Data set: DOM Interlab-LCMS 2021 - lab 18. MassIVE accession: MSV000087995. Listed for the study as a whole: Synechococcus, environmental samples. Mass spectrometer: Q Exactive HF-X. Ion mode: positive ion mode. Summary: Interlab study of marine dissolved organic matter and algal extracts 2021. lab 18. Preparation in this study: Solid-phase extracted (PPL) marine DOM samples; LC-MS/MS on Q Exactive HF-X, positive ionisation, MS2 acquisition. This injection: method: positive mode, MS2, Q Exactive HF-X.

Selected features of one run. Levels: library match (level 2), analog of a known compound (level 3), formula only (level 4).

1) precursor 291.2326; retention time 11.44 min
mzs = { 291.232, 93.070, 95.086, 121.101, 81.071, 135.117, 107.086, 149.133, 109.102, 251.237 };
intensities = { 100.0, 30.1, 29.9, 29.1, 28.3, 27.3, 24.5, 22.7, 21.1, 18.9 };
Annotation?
Fragment formulas: 121.101 C9H13+, 95.086 C7H11+, 93.070 C7H9+. The ion is C19H31O2+. Class: Fatty Acyls.

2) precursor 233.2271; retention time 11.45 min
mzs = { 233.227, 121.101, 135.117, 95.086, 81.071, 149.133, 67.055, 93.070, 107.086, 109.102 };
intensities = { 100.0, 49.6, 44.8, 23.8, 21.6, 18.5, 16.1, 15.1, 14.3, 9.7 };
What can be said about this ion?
The ion is C17H29+.

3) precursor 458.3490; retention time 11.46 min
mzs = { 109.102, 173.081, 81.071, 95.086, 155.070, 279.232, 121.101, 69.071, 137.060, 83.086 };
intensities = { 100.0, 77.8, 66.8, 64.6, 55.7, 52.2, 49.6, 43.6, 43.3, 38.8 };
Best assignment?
Ion C25H48NO6+, likely [M+NH4]+ of C25H44O6; structure open.

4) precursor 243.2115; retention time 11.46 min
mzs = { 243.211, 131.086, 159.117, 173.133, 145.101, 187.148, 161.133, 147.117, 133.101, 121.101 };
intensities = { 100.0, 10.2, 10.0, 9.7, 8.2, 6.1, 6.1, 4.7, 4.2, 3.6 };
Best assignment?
Assigned ions: 173.133 C13H17+, 159.117 C12H15+, 131.086 C10H11+. The ion is C18H27+.
Structure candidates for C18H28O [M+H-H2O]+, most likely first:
- 0.04 CCC=CCC=CCC=CC=CC(O)CC=CCC (in silico)
- 0.03 CCC=CCC=CC=CC(O)CC=CCC=CCC (in silico)
- 0.03 CCC=CCC=CCC=CCC=CC=CC(O)CC (in silico)
- 0.90 none of these

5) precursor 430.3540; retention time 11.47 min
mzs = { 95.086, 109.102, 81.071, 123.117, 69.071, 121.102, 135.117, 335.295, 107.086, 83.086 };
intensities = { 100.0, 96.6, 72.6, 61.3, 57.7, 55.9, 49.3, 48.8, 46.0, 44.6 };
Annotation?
Fragments: 123.117 C9H15+, 121.102 C9H13+, 109.102 C8H13+, 95.086 C7H11+, 81.071 C6H9+, 69.071 C5H9+. Ion C24H48NO5+, likely [M+NH4]+ of C24H44O5; structure open.

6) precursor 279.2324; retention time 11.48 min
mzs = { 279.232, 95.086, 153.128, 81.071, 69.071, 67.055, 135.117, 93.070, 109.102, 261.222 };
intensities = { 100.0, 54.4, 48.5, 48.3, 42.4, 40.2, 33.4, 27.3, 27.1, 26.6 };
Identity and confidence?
The ion is C18H31O2+. Class: Fatty Acyls. Possibly an in-source product of 3.

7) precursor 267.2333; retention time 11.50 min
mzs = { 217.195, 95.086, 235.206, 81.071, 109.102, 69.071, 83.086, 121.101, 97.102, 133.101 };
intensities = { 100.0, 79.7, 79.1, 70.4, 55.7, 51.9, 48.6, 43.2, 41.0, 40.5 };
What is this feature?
The ion is C17H31O2+.

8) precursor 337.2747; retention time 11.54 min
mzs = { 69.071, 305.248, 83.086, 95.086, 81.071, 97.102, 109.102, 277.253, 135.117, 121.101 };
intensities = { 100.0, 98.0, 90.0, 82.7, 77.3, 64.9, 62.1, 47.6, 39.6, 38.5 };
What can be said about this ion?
Fragments: 305.248 C20H33O2+, 83.086 C6H11+, 69.071 C5H9+. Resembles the [M+H-H2O]+ spectrum of FA 18:1;O methyl ester (m/z 295.2632); the precursor differs by +C2H2O. That gives C21H37O3+. Likely change: an acetyl group added. The formula is firmer than the structure.

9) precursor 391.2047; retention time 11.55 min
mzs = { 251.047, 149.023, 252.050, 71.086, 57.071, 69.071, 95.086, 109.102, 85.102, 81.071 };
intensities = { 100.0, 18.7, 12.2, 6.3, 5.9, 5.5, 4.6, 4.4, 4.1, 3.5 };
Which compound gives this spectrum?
Level 3: C22H31O4P | [M+H]+ | Isodecyl diphenyl phosphate or isomer | CC(C)CCCCCCCOP(=O)(Oc1ccccc1)Oc1ccccc1

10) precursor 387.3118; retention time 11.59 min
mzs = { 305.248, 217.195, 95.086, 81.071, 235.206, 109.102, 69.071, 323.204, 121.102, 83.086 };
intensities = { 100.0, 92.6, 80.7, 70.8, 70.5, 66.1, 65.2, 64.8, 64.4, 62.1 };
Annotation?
Ion C22H43O5+, likely [M+H]+ of C22H42O5; structure open. Class: Fatty Acyls.

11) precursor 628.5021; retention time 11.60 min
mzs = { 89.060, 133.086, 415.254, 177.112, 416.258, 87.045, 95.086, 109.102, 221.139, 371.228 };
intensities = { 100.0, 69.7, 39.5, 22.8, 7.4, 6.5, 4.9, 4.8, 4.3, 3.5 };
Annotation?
Ion C32H70NO10+, likely [M+NH4]+ of C32H66O10; structure open. Class: Organooxygen compounds.
Structure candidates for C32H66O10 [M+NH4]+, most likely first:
- 0.50 CCCCCCCCCCCCCCOCCOCCOCCOCCOCCOCCOCCOCCOCCO
- 0.50 none of these

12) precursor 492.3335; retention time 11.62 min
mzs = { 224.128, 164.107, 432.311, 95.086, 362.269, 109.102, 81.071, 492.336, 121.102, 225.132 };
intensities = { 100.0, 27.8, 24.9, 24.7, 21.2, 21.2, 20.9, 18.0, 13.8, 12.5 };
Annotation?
The ion is C28H46NO6+.

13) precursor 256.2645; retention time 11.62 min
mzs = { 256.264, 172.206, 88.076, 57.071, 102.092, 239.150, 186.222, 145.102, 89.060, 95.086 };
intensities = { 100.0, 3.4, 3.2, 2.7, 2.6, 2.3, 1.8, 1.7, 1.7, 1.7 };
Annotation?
Fragments: 172.206 C11H26N+, 102.092 C5H12NO+, 88.076 C4H10NO+, 57.071 C4H9+. The ion is C16H34NO+.
Structure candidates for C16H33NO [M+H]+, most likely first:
- 0.24 Palmitamide, CCCCCCCCCCCCCCCC(N)=O
- 0.76 none of these

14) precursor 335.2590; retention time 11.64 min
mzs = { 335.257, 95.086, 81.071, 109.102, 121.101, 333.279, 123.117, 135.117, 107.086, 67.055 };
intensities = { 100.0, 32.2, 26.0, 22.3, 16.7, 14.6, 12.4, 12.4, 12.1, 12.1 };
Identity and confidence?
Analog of FA 18:3 methyl ester; mass difference +42.0106, +C2H2O. That gives C21H34O3 ([M+H]+). The scaffold is a hypothesis.

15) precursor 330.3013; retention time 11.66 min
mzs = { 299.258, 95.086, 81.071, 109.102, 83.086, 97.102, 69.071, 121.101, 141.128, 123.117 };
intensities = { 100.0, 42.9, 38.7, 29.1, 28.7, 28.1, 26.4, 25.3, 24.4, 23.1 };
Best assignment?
Ion C19H40NO3+, likely [M+NH4]+ of C19H36O3; structure open.

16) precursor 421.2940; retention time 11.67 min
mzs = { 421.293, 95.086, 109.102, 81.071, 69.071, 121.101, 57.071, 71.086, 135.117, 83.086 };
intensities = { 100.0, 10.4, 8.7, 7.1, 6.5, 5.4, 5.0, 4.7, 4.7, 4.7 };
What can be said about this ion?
Ion C23H42NaO5+, likely [M+Na]+ of C23H42O5; structure open. This ion alone may not settle the call.

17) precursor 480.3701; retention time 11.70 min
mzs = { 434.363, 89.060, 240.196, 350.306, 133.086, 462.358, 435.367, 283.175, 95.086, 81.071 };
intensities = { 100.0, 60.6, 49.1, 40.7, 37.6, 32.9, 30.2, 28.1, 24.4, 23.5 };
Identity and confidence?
Fragments: 462.358 C28H48NO4+, 434.363 C27H48NO3+, 350.306 C22H40NO2+, 240.196 C14H26NO2+. The ion is C28H50NO5+.

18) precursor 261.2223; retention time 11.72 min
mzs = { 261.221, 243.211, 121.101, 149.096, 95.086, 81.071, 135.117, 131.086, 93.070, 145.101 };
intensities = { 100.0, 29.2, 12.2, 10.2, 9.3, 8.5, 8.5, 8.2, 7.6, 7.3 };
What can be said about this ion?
The ion is C18H29O+. Class: Fatty Acyls.

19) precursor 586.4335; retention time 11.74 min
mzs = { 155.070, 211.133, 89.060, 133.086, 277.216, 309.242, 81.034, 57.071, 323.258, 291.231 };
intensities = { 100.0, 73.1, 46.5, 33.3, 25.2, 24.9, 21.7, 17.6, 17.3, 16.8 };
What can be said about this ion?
Ion C32H60NO8+, likely [M+NH4]+ of C32H56O8; structure open.

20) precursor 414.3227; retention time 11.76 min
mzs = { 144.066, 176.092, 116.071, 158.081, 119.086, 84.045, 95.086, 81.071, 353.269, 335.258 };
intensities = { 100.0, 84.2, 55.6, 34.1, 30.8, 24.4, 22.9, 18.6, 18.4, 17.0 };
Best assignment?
Fragment formulas: 176.092 C7H14NO4+, 144.066 C6H10NO3+. Ion C23H44NO5+, likely [M+H]+ of C23H43NO5; structure open.

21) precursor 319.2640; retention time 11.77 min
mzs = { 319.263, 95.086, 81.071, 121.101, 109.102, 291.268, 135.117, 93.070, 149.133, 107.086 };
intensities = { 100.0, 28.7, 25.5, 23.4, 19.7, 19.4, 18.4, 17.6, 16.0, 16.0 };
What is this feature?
Main product ions: 291.268 C20H35O+, 135.117 C10H15+, 121.101 C9H13+, 109.102 C8H13+, 95.086 C7H11+, 81.071 C6H9+. The ion is C21H35O2+.

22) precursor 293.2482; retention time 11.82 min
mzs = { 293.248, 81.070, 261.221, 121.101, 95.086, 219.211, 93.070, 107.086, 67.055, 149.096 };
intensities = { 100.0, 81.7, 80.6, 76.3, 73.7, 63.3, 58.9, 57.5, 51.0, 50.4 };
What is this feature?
The ion is C19H33O2+. Class: Fatty Acyls.

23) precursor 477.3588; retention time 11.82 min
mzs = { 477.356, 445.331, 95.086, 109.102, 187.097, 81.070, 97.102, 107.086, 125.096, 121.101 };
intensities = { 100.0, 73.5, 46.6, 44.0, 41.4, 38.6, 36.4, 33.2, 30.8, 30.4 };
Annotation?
Level 4: C29H49O5+.

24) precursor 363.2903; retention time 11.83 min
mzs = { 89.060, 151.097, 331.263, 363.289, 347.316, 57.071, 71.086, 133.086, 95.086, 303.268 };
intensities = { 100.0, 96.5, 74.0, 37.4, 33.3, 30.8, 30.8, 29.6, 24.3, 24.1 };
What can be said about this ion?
Assigned ions: 331.263 C22H35O2+, 303.268 C21H35O+, 95.086 C7H11+, 71.086 C5H11+, 57.071 C4H9+. The ion is C23H39O3+.

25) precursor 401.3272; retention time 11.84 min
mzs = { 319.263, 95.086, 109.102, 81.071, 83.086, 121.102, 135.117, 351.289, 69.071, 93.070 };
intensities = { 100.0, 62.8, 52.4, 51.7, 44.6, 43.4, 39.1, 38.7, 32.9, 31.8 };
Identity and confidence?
Ion C23H45O5+, likely [M+H]+ of C23H44O5; structure open.

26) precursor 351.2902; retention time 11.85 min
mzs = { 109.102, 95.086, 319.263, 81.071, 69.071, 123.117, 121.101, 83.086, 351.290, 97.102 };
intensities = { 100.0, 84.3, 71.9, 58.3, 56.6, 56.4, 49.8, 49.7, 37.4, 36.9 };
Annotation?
Fragment formulas: 319.263 C21H35O2+, 109.102 C8H13+, 95.086 C7H11+, 81.071 C6H9+. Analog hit: FA 18:1;O methyl ester | [M+H-H2O]+ | delta +56.0262 | +C3H4O. That gives C22H39O3+. The scaffold is a hypothesis. Possibly an in-source product of 25.

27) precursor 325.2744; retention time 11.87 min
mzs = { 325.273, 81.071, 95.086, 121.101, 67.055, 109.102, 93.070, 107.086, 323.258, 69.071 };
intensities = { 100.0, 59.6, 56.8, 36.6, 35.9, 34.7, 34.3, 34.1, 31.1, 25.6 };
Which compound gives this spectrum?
Peaks explained: 95.086 C7H11+, 81.071 C6H9+. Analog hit: FA 20:3 | [M+H]+ | delta +18.0106 | +H2O. That gives C20H37O3+. Suggests water added: a hydrated form, or a less dehydrated ion of the same compound. The scaffold is a hypothesis.

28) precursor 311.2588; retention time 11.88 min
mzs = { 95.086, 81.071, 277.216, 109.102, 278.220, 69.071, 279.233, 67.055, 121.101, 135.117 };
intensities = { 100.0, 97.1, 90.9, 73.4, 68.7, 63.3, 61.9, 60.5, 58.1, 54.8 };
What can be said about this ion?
Fragment formulas: 277.216 C18H29O2+, 109.102 C8H13+, 95.086 C7H11+, 81.071 C6H9+. The ion is C19H35O3+. Class: Fatty Acyls.

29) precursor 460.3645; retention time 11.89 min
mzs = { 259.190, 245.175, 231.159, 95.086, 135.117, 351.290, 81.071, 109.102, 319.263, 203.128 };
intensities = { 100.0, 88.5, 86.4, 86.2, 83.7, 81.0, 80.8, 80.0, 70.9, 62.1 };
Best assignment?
Fragment formulas: 259.190 C14H27O4+, 245.175 C13H25O4+, 231.159 C12H23O4+, 95.086 C7H11+. The ion is C25H50NO6+.

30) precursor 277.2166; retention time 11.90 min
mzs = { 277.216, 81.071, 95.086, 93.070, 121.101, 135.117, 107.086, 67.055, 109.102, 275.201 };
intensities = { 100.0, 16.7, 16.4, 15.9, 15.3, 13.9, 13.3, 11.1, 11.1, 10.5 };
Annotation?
The ion is C18H29O2+.

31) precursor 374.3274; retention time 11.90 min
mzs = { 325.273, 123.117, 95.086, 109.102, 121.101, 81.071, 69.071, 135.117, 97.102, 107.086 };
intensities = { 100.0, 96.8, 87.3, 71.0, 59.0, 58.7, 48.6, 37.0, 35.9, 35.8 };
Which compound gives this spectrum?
Fragment formulas: 325.273 C20H37O3+, 123.117 C9H15+, 109.102 C8H13+, 95.086 C7H11+. Ion C21H44NO4+, likely [M+NH4]+ of C21H40O4; structure open. Class: Fatty Acyls.

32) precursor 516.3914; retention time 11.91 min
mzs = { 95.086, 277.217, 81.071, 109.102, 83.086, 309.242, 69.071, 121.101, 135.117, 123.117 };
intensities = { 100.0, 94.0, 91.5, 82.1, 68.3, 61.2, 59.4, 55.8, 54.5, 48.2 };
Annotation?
Ion C28H54NO7+, likely [M+NH4]+ of C28H50O7; structure open.

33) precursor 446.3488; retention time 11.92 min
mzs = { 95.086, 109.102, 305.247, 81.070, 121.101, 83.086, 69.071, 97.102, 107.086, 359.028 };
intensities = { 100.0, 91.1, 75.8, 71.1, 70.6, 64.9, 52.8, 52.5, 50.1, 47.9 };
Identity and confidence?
Ion C24H48NO6+, likely [M+NH4]+ of C24H44O6; structure open.

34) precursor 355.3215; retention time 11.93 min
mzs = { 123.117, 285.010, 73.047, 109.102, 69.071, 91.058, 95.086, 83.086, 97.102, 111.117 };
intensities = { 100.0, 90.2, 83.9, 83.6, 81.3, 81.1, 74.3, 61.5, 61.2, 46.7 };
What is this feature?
Fragments: 123.117 C9H15+, 109.102 C8H13+, 69.071 C5H9+. Ion C22H43O3+, likely [M+H]+ of C22H42O3; structure open.

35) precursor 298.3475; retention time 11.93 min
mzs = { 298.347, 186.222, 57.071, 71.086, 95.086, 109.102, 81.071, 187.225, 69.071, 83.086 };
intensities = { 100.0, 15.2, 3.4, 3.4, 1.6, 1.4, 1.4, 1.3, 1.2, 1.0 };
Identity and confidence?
The ion is C20H44N+. Class: Organonitrogen compounds.

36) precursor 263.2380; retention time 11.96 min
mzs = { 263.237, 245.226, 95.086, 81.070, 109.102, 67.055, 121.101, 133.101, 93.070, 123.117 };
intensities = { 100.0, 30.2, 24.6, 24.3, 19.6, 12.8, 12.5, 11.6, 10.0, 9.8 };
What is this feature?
Fragment formulas: 245.226 C18H29+, 95.086 C7H11+. The ion is C18H31O+. Class: Fatty Acyls.

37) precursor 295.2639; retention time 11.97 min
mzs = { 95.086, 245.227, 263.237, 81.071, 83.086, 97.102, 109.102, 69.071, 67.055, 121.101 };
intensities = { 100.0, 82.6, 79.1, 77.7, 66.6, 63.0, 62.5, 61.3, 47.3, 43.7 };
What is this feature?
Fragments: 245.227 C18H29+, 95.086 C7H11+. The ion is C19H35O2+. Class: Fatty Acyls.

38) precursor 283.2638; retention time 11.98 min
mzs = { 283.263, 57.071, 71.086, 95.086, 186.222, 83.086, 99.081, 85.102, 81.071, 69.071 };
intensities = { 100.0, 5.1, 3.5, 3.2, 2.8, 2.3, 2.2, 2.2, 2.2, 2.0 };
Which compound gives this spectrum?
The ion is C18H35O2+. Possibly formed in the source.
